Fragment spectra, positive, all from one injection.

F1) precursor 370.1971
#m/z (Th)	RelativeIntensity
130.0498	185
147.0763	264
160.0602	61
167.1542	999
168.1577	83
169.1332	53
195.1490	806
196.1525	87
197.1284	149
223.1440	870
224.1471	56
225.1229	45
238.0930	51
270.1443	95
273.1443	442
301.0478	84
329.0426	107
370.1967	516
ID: Composition C17H28N3O6+; not identified further. Confidence 0.94. RT = 83 s.
Peak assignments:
130.0498 C5H8NO3+
147.0763 C5H11N2O3+
160.0602 C6H10NO4+
167.1542 C10H19N2+
169.1332 C9H17N2O+
195.1490 C11H19N2O+ loss of C6H9NO5
197.1284 C10H17N2O2+ loss of C7H11NO4
223.1440 C12H19N2O2+ loss of C5H9NO4
225.1229 C11H17N2O3+ loss of C6H11NO3
270.1443 C12H20N3O4+ loss of C5H8O2
273.1443 C12H21N2O5+ loss of C5H7NO
370.1967 precursor

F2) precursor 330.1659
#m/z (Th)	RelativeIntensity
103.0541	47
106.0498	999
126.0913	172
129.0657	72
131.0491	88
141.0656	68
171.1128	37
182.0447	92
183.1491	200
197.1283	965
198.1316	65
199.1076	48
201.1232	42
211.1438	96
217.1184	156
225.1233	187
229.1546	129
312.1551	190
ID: C14H24N3O6+; most likely C14H23N3O6 as [M+H]+. No structure assigned. Confidence 0.86. RT = 85 s.
Peak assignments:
103.0541 C8H7+
106.0498 C3H8NO3+
126.0913 C7H12NO+
129.0657 C5H9N2O2+
131.0491 C9H7O+ loss of C5H17N3O5
141.0656 C6H9N2O2+ loss of C8H15NO4
182.0447 C8H8NO4+ loss of C6H16N2O2
183.1491 C10H19N2O+ loss of C4H5NO5
197.1283 C10H17N2O2+ loss of C4H7NO4
199.1076 C9H15N2O3+ loss of C5H9NO3
201.1232 C9H17N2O3+ loss of C5H7NO3
211.1438 C11H19N2O2+ loss of C3H5NO4
217.1184 C9H17N2O4+ loss of C5H7NO2
225.1233 C11H17N2O3+ loss of C3H7NO3
229.1546 C11H21N2O3+ loss of C3H3NO3
312.1551 C14H22N3O5+ loss of H2O

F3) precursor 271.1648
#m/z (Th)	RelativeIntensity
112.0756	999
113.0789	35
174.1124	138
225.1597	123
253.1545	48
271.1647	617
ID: C13H23N2O4+; most likely C13H22N2O4 as [M+H]+. No structure assigned. Confidence 0.98. RT = 86 s.
Peak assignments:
112.0756 C6H10NO+ loss of C7H13NO3
174.1124 C8H16NO3+ loss of C5H7NO
225.1597 C12H21N2O2+ loss of CH2O2
253.1545 C13H21N2O3+ loss of H2O
271.1647 precursor

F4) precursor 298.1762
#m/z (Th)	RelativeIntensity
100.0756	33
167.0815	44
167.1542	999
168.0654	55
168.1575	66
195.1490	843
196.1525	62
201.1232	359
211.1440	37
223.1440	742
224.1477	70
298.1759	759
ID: Ion formula probably C14H24N3O4+. Confidence 0.52. RT = 90 s.
Peak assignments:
167.0815 C8H11N2O2+ loss of C6H13NO2
167.1542 C10H19N2+ loss of C4H5NO4
168.0654 C8H10NO3+ loss of C6H14N2O
195.1490 C11H19N2O+ loss of C3H5NO3
201.1232 C9H17N2O3+ loss of C5H7NO
223.1440 C12H19N2O2+ loss of C2H5NO2
298.1759 precursor

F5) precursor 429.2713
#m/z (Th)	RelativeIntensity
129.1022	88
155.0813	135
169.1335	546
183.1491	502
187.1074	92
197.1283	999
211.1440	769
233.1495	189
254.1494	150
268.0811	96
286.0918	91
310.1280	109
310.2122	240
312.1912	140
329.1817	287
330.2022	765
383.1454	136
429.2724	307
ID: Composition C20H37N4O6+; not identified further. Confidence 0.99. RT = 93 s.
Peak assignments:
129.1022 C6H13N2O+
155.0813 C7H11N2O2+
169.1335 C9H17N2O+
183.1491 C10H19N2O+
187.1074 C8H15N2O3+
197.1283 C10H17N2O2+
211.1440 C11H19N2O2+
233.1495 C10H21N2O4+ loss of C10H16N2O2
254.1494 C12H20N3O3+ loss of C8H17NO3
310.2122 C16H28N3O3+ loss of C4H9NO3
312.1912 C15H26N3O4+ loss of C5H11NO2
329.1817 C14H25N4O5+ loss of C6H12O
330.2022 C15H28N3O5+ loss of C5H9NO
429.2724 precursor

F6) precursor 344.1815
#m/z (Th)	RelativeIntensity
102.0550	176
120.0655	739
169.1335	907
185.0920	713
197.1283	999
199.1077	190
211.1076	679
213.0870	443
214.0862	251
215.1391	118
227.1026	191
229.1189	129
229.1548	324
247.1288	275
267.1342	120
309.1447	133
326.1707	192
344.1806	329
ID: C15H26N3O6+; most likely C15H25N3O6 as [M+H]+. No structure assigned. Confidence 0.97. RT = 94 s.
Peak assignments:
102.0550 C4H8NO2+
120.0655 C4H10NO3+
169.1335 C9H17N2O+ loss of C6H9NO5
185.0920 C8H13N2O3+ loss of C7H13NO3
197.1283 C10H17N2O2+ loss of C5H9NO4
199.1077 C9H15N2O3+ loss of C6H11NO3
211.1076 C10H15N2O3+ loss of C5H11NO3
213.0870 C9H13N2O4+ loss of C6H13NO2
214.0862 C13H12NO2+ loss of C2H14N2O4
215.1391 C10H19N2O3+ loss of C5H7NO3
227.1026 C10H15N2O4+ loss of C5H11NO2
229.1189 C10H17N2O4+ loss of C5H9NO2
229.1548 C11H21N2O3+ loss of C4H5NO3
247.1288 C10H19N2O5+ loss of C5H7NO
267.1342 C13H19N2O4+ loss of C2H7NO2
309.1447 C15H21N2O5+ loss of H2O + NH3
326.1707 C15H24N3O5+ loss of H2O
344.1806 precursor

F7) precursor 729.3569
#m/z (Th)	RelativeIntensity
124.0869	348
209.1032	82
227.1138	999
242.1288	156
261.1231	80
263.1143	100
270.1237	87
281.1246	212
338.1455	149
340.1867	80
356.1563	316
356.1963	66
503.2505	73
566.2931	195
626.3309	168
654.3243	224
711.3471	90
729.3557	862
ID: C34H49N8O10+; most likely C34H48N8O10 as [M+H]+. No structure assigned. Confidence 0.98. RT = 96 s.
Peak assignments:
124.0869 C6H10N3+
209.1032 C9H13N4O2+
227.1138 C9H15N4O3+
242.1288 C14H16N3O+
261.1231 C14H17N2O3+
263.1143 C12H15N4O3+
270.1237 C15H16N3O2+
281.1246 C12H17N4O4+
340.1867 C16H26N3O5+
356.1963 C20H26N3O3+
566.2931 C25H40N7O8+ loss of C9H9NO2
626.3309 C31H44N7O7+ loss of C3H5NO3
654.3243 C32H44N7O8+ loss of C2H5NO2
711.3471 C34H47N8O9+ loss of H2O
729.3557 precursor

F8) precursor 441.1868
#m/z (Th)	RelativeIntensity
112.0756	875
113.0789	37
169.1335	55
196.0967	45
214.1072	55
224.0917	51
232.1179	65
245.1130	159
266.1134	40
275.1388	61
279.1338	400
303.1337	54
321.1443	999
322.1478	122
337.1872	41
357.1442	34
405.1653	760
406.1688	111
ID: C20H29N2O9+; most likely C20H28N2O9 as [M+H]+. No structure assigned. Confidence 0.97. RT = 96 s.
Peak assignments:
112.0756 C6H10NO+
169.1335 C9H17N2O+
196.0967 C10H14NO3+
214.1072 C10H16NO4+
224.0917 C11H14NO4+
232.1179 C10H18NO5+
245.1130 C10H17N2O5+ loss of C10H12O4
275.1388 C15H19N2O3+ loss of C5H10O6
279.1338 C14H19N2O4+ loss of C6H10O5
303.1337 C16H19N2O4+ loss of C4H10O5
321.1443 C16H21N2O5+ loss of C4H8O4
405.1653 C20H25N2O7+ loss of 2 H2O

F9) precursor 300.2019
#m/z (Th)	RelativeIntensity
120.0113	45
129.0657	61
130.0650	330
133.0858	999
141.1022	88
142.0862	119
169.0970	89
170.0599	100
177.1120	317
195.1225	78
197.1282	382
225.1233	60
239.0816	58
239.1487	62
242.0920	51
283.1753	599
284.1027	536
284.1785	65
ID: Composition C12H30NO7+; not identified further. Confidence 0.97. RT = 97 s.
Peak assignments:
133.0858 C6H13O3+ loss of C6H17NO4
195.1225 C8H19O5+ loss of C4H11NO2
239.1487 C10H23O6+ loss of C2H7NO
283.1753 C12H27O7+ loss of NH3

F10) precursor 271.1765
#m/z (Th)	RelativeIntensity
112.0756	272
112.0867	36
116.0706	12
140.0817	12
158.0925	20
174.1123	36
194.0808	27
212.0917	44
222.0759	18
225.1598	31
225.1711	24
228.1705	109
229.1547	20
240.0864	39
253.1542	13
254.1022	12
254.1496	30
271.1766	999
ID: Ion formula probably C12H23N4O3+. Confidence 0.59. RT = 98 s.
Peak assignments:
112.0756 C6H10NO+ loss of C6H13N3O2
112.0867 C5H10N3+ loss of C7H13NO3
116.0706 C5H10NO2+ loss of C7H13N3O
140.0817 C6H10N3O+ loss of C6H13NO2
158.0925 C6H12N3O2+ loss of C6H11NO
174.1123 C8H16NO3+ loss of C4H7N3
225.1711 C11H21N4O+ loss of CH2O2
228.1705 C11H22N3O2+ loss of HNCO
229.1547 C11H21N2O3+ loss of CH2N2
254.1496 C12H20N3O3+ loss of NH3
271.1766 precursor

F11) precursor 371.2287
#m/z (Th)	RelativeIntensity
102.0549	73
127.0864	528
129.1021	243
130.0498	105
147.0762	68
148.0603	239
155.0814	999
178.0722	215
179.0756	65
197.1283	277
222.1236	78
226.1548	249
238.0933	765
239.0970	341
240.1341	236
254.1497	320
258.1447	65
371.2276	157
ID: C17H31N4O5+; most likely C17H30N4O5 as [M+H]+. No structure assigned. Confidence 1.00. RT = 99 s.
Structure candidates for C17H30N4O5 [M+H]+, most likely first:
CC(C)C(NC(=O)C(NC(=O)C1CCCN1C(=O)CN)C(C)C)C(=O)O (in silico) (0.16)
something else (0.84)
Peak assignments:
102.0549 C4H8NO2+
127.0864 C6H11N2O+
129.1021 C6H13N2O+
130.0498 C5H8NO3+
147.0762 C5H11N2O3+
148.0603 C5H10NO4+
155.0814 C7H11N2O2+
197.1283 C10H17N2O2+ loss of C7H14N2O3
222.1236 C11H16N3O2+ loss of C6H15NO3
226.1548 C11H20N3O2+ loss of C6H11NO3
240.1341 C11H18N3O3+ loss of C6H13NO2
254.1497 C12H20N3O3+ loss of C5H11NO2
258.1447 C11H20N3O4+ loss of C6H11NO
371.2276 precursor

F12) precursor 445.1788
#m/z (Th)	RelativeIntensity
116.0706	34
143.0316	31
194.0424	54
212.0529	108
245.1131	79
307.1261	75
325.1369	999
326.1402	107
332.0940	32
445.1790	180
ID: No annotation. RT = 100 s

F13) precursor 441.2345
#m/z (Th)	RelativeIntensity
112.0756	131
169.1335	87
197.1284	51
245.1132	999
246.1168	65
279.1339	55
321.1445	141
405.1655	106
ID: C20H33N4O7+; most likely C20H32N4O7 as [M+H]+. No structure assigned. Confidence 1.00. RT = 102 s.
Structure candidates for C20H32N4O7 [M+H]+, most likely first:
CC(C)C(NC(=O)C1CCCN1)C(=O)N1CCCC1C(=O)NC(CCC(=O)O)C(=O)O (in silico) (0.12)
something else (0.88)
Peak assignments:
112.0756 C6H10NO+
169.1335 C9H17N2O+
197.1284 C10H17N2O2+
245.1132 C10H17N2O5+ loss of C10H16N2O2
279.1339 C14H19N2O4+ loss of C6H14N2O3
321.1445 C16H21N2O5+ loss of C4H12N2O2

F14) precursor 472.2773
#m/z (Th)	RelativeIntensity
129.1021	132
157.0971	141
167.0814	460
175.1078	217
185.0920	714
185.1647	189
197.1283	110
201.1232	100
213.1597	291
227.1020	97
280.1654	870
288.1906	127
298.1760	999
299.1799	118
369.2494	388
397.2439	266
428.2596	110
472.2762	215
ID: C21H38N5O7+; most likely C21H37N5O7 as [M+H]+. No structure assigned. Confidence 0.96. RT = 103 s.
Peak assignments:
129.1021 C6H13N2O+
157.0971 C7H13N2O2+
167.0814 C8H11N2O2+
175.1078 C7H15N2O3+
185.0920 C8H13N2O3+
185.1647 C10H21N2O+
197.1283 C10H17N2O2+
201.1232 C9H17N2O3+
213.1597 C11H21N2O2+
227.1020 C10H15N2O4+
280.1654 C14H22N3O3+ loss of C7H16N2O4
298.1760 C14H24N3O4+ loss of C7H14N2O3
369.2494 C18H33N4O4+ loss of C3H5NO3
397.2439 C19H33N4O5+ loss of C2H5NO2
472.2762 precursor

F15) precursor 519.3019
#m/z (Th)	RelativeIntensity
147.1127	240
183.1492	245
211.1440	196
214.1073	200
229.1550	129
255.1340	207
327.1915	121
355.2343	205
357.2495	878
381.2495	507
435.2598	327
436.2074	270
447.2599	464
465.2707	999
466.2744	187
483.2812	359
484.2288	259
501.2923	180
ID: C23H43N4O9+; most likely C23H42N4O9 as [M+H]+. No structure assigned. Confidence 0.91. RT = 107 s.
Peak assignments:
147.1127 C6H15N2O2+
183.1492 C10H19N2O+
211.1440 C11H19N2O2+
214.1073 C10H16NO4+
229.1550 C11H21N2O3+
255.1340 C12H19N2O4+
327.1915 C16H27N2O5+ loss of C7H16N2O4
357.2495 C17H33N4O4+ loss of C6H10O5
465.2707 C23H37N4O6+ loss of 3 H2O
483.2812 C23H39N4O7+ loss of 2 H2O
501.2923 C23H41N4O8+ loss of H2O

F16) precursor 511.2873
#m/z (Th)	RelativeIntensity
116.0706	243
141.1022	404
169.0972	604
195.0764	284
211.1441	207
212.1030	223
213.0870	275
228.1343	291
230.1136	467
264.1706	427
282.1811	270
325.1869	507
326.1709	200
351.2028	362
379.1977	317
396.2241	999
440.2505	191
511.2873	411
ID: C23H39N6O7+; most likely C23H38N6O7 as [M+H]+. No structure assigned. Confidence 0.98. RT = 107 s.
Peak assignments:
116.0706 C5H10NO2+
141.1022 C7H13N2O+
169.0972 C8H13N2O2+
195.0764 C9H11N2O3+
211.1441 C11H19N2O2+
212.1030 C9H14N3O3+
213.0870 C9H13N2O4+
228.1343 C10H18N3O3+
230.1136 C9H16N3O4+
264.1706 C14H22N3O2+
282.1811 C14H24N3O3+
325.1869 C15H25N4O4+ loss of C8H14N2O3
326.1709 C15H24N3O5+ loss of C8H15N3O2
351.2028 C17H27N4O4+ loss of C6H12N2O3
379.1977 C18H27N4O5+ loss of C5H12N2O2
396.2241 C18H30N5O5+ loss of C5H9NO2
440.2505 C20H34N5O6+ loss of C3H5NO
511.2873 precursor

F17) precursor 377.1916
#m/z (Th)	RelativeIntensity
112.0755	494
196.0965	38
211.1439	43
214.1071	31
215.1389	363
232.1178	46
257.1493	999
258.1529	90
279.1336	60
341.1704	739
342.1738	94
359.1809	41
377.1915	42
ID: C16H29N2O8+; most likely C16H28N2O8 as [M+H]+. No structure assigned. Confidence 0.77. RT = 108 s.
Peak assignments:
112.0755 C6H10NO+
211.1439 C11H19N2O2+ loss of C5H10O6
215.1389 C10H19N2O3+ loss of C6H10O5
232.1178 C10H18NO5+ loss of C6H11NO3
257.1493 C12H21N2O4+ loss of C4H8O4
279.1336 C14H19N2O4+ loss of C2H10O4
341.1704 C16H25N2O6+ loss of 2 H2O
359.1809 C16H27N2O7+ loss of H2O
377.1915 precursor

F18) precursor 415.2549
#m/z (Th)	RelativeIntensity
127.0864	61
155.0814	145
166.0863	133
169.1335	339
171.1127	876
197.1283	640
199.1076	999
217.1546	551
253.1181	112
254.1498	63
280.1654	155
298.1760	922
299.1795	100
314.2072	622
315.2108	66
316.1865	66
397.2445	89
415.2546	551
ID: C19H35N4O6+; most likely C19H34N4O6 as [M+H]+. No structure assigned. Confidence 0.99. RT = 108 s.
Structure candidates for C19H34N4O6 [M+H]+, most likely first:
CC(C)C(NC(=O)C(NC(=O)C1CCCN1C(=O)C(N)C(C)O)C(C)C)C(=O)O (in silico) (0.18)
something else (0.82)
Peak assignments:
127.0864 C6H11N2O+
155.0814 C7H11N2O2+
166.0863 C9H12NO2+
169.1335 C9H17N2O+
171.1127 C8H15N2O2+
197.1283 C10H17N2O2+
199.1076 C9H15N2O3+
217.1546 C10H21N2O3+ loss of C9H14N2O3
253.1181 C12H17N2O4+ loss of C7H18N2O2
254.1498 C12H20N3O3+ loss of C7H15NO3
280.1654 C14H22N3O3+ loss of C5H13NO3
298.1760 C14H24N3O4+ loss of C5H11NO2
314.2072 C15H28N3O4+ loss of C4H7NO2
316.1865 C14H26N3O5+ loss of C5H9NO
397.2445 C19H33N4O5+ loss of H2O
415.2546 precursor

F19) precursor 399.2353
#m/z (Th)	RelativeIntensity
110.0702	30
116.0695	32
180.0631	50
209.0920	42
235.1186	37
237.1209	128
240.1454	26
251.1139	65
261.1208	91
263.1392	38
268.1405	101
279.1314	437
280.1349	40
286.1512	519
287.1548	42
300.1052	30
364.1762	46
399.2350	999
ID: C17H31N6O5+; most likely C17H30N6O5 as [M+H]+. No structure assigned. Confidence 0.95. RT = 109 s.
Peak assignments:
209.0920 C10H13N2O3+ loss of C7H18N4O2
235.1186 C11H15N4O2+ loss of C6H16N2O3
240.1454 C10H18N5O2+ loss of C7H13NO3
251.1139 C11H15N4O3+ loss of C6H16N2O2
263.1392 C14H19N2O3+ loss of C3H12N4O2
268.1405 C11H18N5O3+ loss of C6H13NO2
286.1512 C11H20N5O4+ loss of C6H11NO
399.2350 precursor

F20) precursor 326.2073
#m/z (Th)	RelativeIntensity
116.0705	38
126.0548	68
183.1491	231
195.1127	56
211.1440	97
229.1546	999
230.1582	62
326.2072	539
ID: Composition C16H28N3O4+; not identified further. Possibly formed in the source. Confidence 1.00. RT = 109 s.
Peak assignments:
126.0548 C6H8NO2+
183.1491 C10H19N2O+ loss of C6H9NO3
195.1127 C10H15N2O2+ loss of C6H13NO2
211.1440 C11H19N2O2+ loss of C5H9NO2
229.1546 C11H21N2O3+ loss of C5H7NO
326.2072 precursor

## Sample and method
Organism or sample type: Rhodococcus sp. OK302
Mass spectrometer: Q Exactive
Medium: R2A
Material: culture supernatant
Strain: Rhodococcus sp. OK302
Extract: methanol-water (1:1)
Method: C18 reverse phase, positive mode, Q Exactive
Dataset: Populus trees 153 microbial isolates
